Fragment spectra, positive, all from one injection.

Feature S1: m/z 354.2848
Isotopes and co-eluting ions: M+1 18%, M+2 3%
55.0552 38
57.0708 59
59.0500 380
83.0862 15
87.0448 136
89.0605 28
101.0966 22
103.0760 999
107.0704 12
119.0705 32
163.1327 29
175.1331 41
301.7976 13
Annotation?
Likely formula C17H36O6 ([M+NH4]+, ion C17H40NO6+). (p = 0.95). Retention 0.6 min. Collision energy 40.
Candidates for C17H36O6 [M+NH4]+, with the chance of each: CCCCOCCOCCOCOCCOCCOCCCC 38%; something else 62%
Peak formulas, by exact mass: 175.1331: C9H19O3+; 103.0760: C5H11O2+; 87.0448: C4H7O2+; 59.0500: C3H7O+; 57.0708: C4H9+

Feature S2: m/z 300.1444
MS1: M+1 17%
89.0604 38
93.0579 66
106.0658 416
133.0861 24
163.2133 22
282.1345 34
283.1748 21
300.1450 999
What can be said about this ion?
Formula C14H21NO6 ([M+H]+), rings plus double bonds: 5. No structure assigned. Retention 0.6 min. Collision energy 40.
Peak formulas, by exact mass: 300.1450: C14H22NO6+ (precursor); 282.1345: C14H20NO5+ (H2O lost); 133.0861: C6H13O3+; 106.0658: C7H8N+; 93.0579: C6H7N+•; 89.0604: C4H9O2+

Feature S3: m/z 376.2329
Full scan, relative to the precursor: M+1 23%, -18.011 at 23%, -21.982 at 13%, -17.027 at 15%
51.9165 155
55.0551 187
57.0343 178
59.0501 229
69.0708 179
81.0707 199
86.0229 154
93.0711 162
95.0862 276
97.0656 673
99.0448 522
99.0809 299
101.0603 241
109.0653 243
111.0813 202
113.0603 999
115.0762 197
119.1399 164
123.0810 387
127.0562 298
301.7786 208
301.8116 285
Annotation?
Likely formula C18H30O7 ([M+NH4]+, ion C18H34NO7+). (p = 0.92). Retention 0.6 min. Collision energy 40.
Peak formulas, by exact mass: 123.0810: C8H11O+; 115.0762: C6H11O2+; 113.0603: C6H9O2+; 111.0813: C7H11O+; 109.0653: C7H9O+; 101.0603: C5H9O2+; 99.0809: C6H11O+; 99.0448: C5H7O2+; 97.0656: C6H9O+; 95.0862: C7H11+; 93.0711: C7H9+; 81.0707: C6H9+; 69.0708: C5H9+; 59.0501: C3H7O+; 57.0343: C3H5O+; 55.0551: C4H7+

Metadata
Instrument: Thermo Q Exactive HF hybrid Orbitrap
Run type: blank
Dataset: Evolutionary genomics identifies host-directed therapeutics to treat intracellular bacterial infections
